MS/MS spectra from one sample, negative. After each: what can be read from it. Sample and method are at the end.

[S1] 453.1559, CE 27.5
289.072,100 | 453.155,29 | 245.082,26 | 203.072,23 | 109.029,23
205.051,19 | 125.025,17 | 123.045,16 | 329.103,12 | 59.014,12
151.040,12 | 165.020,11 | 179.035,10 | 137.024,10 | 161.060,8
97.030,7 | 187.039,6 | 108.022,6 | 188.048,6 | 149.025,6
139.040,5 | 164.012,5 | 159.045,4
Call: C25H25O8-; most likely C25H26O8 as [M-H]-. No structure assigned. Confidence 0.93.
Annotated peaks: 59.014 C2H3O2-; 97.030 C5H5O2-; 109.029 C6H5O2-; 123.045 C7H7O2-; 125.025 C6H5O3-; 137.024 C7H5O3-; 139.040 C7H7O3-; 149.025 C8H5O3-; 151.040 C8H7O3-; 159.045 C10H7O2-; 161.060 C10H9O2-; 165.020 C8H5O4-; 179.035 C9H7O4-; 187.039 C11H7O3-; 203.072 C12H11O3-; 205.051 C11H9O4-; 245.082 C14H13O4-; 289.072 C15H13O6-; 329.103 C18H17O6-; 453.155 C25H25O8- precursor

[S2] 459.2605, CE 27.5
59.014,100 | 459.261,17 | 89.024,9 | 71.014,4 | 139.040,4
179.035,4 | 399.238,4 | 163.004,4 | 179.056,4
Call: Ion formula C23H39O9-; adduct and structure open. Confidence 0.93.
Annotated peaks: 59.014 C2H3O2-; 71.014 C3H3O2-; 89.024 C3H5O3-; 139.040 C7H7O3-; 179.035 C9H7O4-; 459.261 C23H39O9- precursor

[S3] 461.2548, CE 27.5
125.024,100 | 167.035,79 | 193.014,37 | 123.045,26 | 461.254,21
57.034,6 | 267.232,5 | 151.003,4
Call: C26H37O7-; most likely C26H38O7 as [M-H]-. No structure assigned. Confidence 0.98.
Annotated peaks: 57.034 C3H5O-; 123.045 C7H7O2-; 125.024 C6H5O3-; 167.035 C8H7O4-; 193.014 C9H5O5-; 267.232 C17H31O2-; 461.254 C26H37O7- precursor

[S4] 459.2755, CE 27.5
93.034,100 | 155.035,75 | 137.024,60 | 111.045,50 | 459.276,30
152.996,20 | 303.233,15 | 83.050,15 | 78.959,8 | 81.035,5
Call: C27H39O6-; most likely C27H40O6 as [M-H]-. No structure assigned. Confidence 0.98.
Annotated peaks: 81.035 C5H5O-; 83.050 C5H7O-; 93.034 C6H5O-; 111.045 C6H7O2-; 137.024 C7H5O3-; 155.035 C7H7O4-; 303.233 C20H31O2-; 459.276 C27H39O6- precursor

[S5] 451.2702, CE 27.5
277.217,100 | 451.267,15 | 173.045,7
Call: C25H39O7-; most likely C25H40O7 as [M-H]-. No structure assigned. Confidence 0.80.
Annotated peaks: 173.045 C7H9O5-; 277.217 C18H29O2-; 451.267 C25H39O7- precursor

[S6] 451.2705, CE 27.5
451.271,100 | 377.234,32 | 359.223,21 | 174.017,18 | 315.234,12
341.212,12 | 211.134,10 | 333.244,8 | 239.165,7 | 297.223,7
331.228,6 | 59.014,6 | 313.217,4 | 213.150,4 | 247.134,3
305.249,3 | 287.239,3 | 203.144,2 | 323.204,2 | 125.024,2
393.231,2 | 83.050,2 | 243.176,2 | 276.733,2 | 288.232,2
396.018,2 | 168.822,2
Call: Ion formula C25H39O7-; adduct and structure open. Confidence 1.00.
Annotated peaks: 59.014 C2H3O2-; 83.050 C5H7O-; 125.024 C6H5O3-; 174.017 C6H6O6-•; 203.144 C14H19O-; 211.134 C12H19O3-; 213.150 C12H21O3-; 239.165 C14H23O3-; 243.176 C17H23O-; 247.134 C15H19O3-; 287.239 C20H31O-; 297.223 C21H29O-; 305.249 C20H33O2-; 313.217 C21H29O2-; 315.234 C21H31O2-; 331.228 C21H31O3-; 333.244 C21H33O3-; 341.212 C22H29O3-; 359.223 C22H31O4- (C3H8O3 lost); 377.234 C22H33O5- (C3H6O2 lost); 451.271 C25H39O7- precursor

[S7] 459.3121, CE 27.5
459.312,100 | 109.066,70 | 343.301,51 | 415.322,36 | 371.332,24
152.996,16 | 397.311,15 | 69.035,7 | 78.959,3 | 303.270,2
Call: C28H43O5-; most likely C28H44O5 as [M-H]-. No structure assigned. Confidence 0.97.
Annotated peaks: 69.035 C4H5O-; 109.066 C7H9O-; 343.301 C24H39O-; 371.332 C26H43O- (C2O4 lost); 397.311 C27H41O2- (CH2O3 lost); 415.322 C27H43O3- (CO2 lost); 459.312 C28H43O5- precursor

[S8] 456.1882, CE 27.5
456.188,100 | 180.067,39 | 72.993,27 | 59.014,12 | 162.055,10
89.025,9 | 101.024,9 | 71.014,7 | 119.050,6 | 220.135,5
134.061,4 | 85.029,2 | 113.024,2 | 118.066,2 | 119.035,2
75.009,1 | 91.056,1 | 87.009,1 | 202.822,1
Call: C21H30NO10-; most likely C21H31NO10 as [M-H]-. No structure assigned. Confidence 0.93.
Annotated peaks: 59.014 C2H3O2-; 71.014 C3H3O2-; 72.993 C2HO3-; 85.029 C4H5O2-; 89.025 C3H5O3-; 101.024 C4H5O3-; 113.024 C5H5O3-; 118.066 C8H8N-; 119.035 C4H7O4-; 119.050 C8H7O-; 134.061 C8H8NO-; 162.055 C9H8NO2-; 180.067 C9H10NO3-; 220.135 C13H18NO2-; 456.188 C21H30NO10- precursor

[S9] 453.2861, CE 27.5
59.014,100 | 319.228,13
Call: Ion formula C25H41O7-; adduct and structure open. Confidence 0.94.
Annotated peaks: 59.014 C2H3O2-; 319.228 C20H31O3-

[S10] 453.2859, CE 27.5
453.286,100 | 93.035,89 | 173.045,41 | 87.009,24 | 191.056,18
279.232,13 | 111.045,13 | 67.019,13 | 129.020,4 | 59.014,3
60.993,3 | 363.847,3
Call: Ion formula C25H41O7-; adduct and structure open. Confidence 0.98.
Annotated peaks: 67.019 C4H3O-; 87.009 C3H3O3-; 93.035 C6H5O-; 111.045 C6H7O2-; 129.020 C5H5O4-; 173.045 C7H9O5-; 191.056 C7H11O6-; 279.232 C18H31O2-; 453.286 C25H41O7- precursor

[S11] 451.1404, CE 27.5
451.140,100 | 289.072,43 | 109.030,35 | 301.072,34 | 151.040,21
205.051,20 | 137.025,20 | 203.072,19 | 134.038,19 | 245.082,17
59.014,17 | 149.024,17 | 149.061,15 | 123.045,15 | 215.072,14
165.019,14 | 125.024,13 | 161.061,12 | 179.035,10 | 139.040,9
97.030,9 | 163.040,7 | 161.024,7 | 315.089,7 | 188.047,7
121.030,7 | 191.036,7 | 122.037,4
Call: C25H23O8-; most likely C25H24O8 as [M-H]-. No structure assigned. Confidence 0.99.
Annotated peaks: 59.014 C2H3O2-; 97.030 C5H5O2-; 109.030 C6H5O2-; 121.030 C7H5O2-; 122.037 C7H6O2-•; 123.045 C7H7O2-; 125.024 C6H5O3-; 134.038 C8H6O2-•; 137.025 C7H5O3-; 139.040 C7H7O3-; 149.024 C8H5O3-; 149.061 C9H9O2-; 151.040 C8H7O3-; 161.024 C9H5O3-; 161.061 C10H9O2-; 163.040 C9H7O3-; 165.019 C8H5O4-; 179.035 C9H7O4-; 188.047 C11H8O3-•; 191.036 C10H7O4-; 203.072 C12H11O3-; 205.051 C11H9O4-; 215.072 C13H11O3-; 245.082 C14H13O4-; 289.072 C15H13O6-; 301.072 C16H13O6-; 315.089 C17H15O6-; 451.140 C25H23O8- precursor

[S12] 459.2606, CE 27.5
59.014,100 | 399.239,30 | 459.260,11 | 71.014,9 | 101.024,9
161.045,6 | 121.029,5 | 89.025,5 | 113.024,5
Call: Ion formula C23H39O9-; adduct and structure open. Confidence 0.93.
Annotated peaks: 59.014 C2H3O2-; 71.014 C3H3O2-; 89.025 C3H5O3-; 101.024 C4H5O3-; 113.024 C5H5O3-; 121.029 C7H5O2-; 161.045 C6H9O5-; 399.239 C21H35O7- (C2H4O2 lost); 459.260 C23H39O9- precursor

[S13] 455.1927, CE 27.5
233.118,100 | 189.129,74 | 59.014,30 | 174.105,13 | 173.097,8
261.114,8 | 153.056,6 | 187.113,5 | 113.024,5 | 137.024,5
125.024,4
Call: C22H31O10-; most likely C20H28O8 as [M+CH3COO]-. No structure assigned. Confidence 0.86.
Annotated peaks: 59.014 C2H3O2-; 113.024 C5H5O3-; 125.024 C6H5O3-; 137.024 C7H5O3-; 153.056 C8H9O3-; 173.097 C12H13O-; 174.105 C12H14O-•; 187.113 C13H15O-; 189.129 C13H17O-; 233.118 C14H17O3-; 261.114 C15H17O4-

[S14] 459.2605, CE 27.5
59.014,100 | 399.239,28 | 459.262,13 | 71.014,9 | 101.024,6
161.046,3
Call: Ion formula C23H39O9-; adduct and structure open. Confidence 0.93.
Annotated peaks: 59.014 C2H3O2-; 71.014 C3H3O2-; 101.024 C4H5O3-; 399.239 C21H35O7- (C2H4O2 lost); 459.262 C23H39O9- precursor

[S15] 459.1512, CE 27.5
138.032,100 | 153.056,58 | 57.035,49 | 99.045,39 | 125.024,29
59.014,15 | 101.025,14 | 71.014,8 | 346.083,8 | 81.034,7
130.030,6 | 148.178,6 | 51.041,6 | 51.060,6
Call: C20H27O12-; most likely C20H28O12 as [M-H]-. No structure assigned. Confidence 0.97.
Annotated peaks: 57.035 C3H5O-; 59.014 C2H3O2-; 71.014 C3H3O2-; 81.034 C5H5O-; 99.045 C5H7O2-; 101.025 C4H5O3-; 125.024 C6H5O3-; 138.032 C7H6O3-•; 153.056 C8H9O3-
Structure candidates for C20H28O12 [M-H]-, most likely first: COc1ccc(OC2OC(COC(=O)CC(C)(O)CC(=O)O)C(O)C(O)C2O)cc1OC: 0.09; COc1cc(CO)ccc1OC1OC(COC(=O)CC(C)(O)CC(=O)O)C(O)C(O)C1O (in silico): 0.03; not listed: 0.88

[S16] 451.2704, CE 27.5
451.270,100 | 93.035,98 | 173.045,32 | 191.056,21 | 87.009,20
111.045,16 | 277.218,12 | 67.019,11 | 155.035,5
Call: C25H39O7-; most likely C25H40O7 as [M-H]-. No structure assigned. Confidence 0.99.
Annotated peaks: 67.019 C4H3O-; 87.009 C3H3O3-; 93.035 C6H5O-; 111.045 C6H7O2-; 155.035 C7H7O4-; 173.045 C7H9O5-; 191.056 C7H11O6-; 277.218 C18H29O2-; 451.270 C25H39O7- precursor

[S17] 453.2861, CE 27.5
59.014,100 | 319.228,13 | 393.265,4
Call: Ion formula C25H41O7-; adduct and structure open. Confidence 0.94.
Annotated peaks: 59.014 C2H3O2-; 319.228 C20H31O3-

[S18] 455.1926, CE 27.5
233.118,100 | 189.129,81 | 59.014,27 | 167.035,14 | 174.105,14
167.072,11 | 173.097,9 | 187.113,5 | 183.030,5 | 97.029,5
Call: C22H31O10-; most likely C20H28O8 as [M+CH3COO]-. No structure assigned. Confidence 0.86.
Annotated peaks: 59.014 C2H3O2-; 97.029 C5H5O2-; 167.035 C8H7O4-; 167.072 C9H11O3-; 173.097 C12H13O-; 174.105 C12H14O-•; 183.030 C8H7O5-; 187.113 C13H15O-; 189.129 C13H17O-; 233.118 C14H17O3-

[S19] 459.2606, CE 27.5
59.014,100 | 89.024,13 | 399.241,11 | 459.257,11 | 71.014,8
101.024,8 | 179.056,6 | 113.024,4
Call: Ion formula C23H39O9-; adduct and structure open. Confidence 0.93.
Annotated peaks: 59.014 C2H3O2-; 71.014 C3H3O2-; 89.024 C3H5O3-; 101.024 C4H5O3-; 113.024 C5H5O3-; 179.056 C6H11O6-; 459.257 C23H39O9- precursor

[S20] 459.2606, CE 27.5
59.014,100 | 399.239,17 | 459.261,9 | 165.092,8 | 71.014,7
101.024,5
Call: Ion formula C23H39O9-; adduct and structure open. Confidence 0.93.
Annotated peaks: 59.014 C2H3O2-; 71.014 C3H3O2-; 101.024 C4H5O3-; 165.092 C10H13O2-; 399.239 C21H35O7- (C2H4O2 lost); 459.261 C23H39O9- precursor

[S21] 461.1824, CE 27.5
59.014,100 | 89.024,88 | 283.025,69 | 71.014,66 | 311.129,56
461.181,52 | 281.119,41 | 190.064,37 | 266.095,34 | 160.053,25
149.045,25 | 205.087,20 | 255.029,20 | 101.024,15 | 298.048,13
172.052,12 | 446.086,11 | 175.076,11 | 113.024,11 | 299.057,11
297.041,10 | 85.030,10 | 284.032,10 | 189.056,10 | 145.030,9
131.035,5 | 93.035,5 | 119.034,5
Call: C24H29O9-; most likely C24H30O9 as [M-H]-. No structure assigned. Confidence 0.96.
Annotated peaks: 59.014 C2H3O2-; 71.014 C3H3O2-; 85.030 C4H5O2-; 89.024 C3H5O3-; 93.035 C6H5O-; 101.024 C4H5O3-; 113.024 C5H5O3-; 119.034 C4H7O4-; 131.035 C5H7O4-; 145.030 C9H5O2-; 149.045 C5H9O5-; 160.053 C10H8O2-•; 172.052 C11H8O2-•; 175.076 C11H11O2-; 189.056 C11H9O3-; 190.064 C11H10O3-•; 205.087 C12H13O3-; 266.095 C17H14O3-•; 281.119 C18H17O3-; 284.032 C15H8O6-•; 298.048 C16H10O6-•; 299.057 C16H11O6-; 311.129 C19H19O4-; 461.181 C24H29O9- precursor

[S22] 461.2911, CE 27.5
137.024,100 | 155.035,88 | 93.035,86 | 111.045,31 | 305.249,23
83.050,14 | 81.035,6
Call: Ion formula C27H41O6-; adduct and structure open. Confidence 0.99.
Annotated peaks: 81.035 C5H5O-; 83.050 C5H7O-; 93.035 C6H5O-; 111.045 C6H7O2-; 137.024 C7H5O3-; 155.035 C7H7O4-; 305.249 C20H33O2-

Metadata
Study organism: Taxus wallichiana var. chinensis
Acquired on: Q Exactive
Project: Reference metabolome of Taxus wallichiana var. chinensis, several tissues, redundant spectra removed
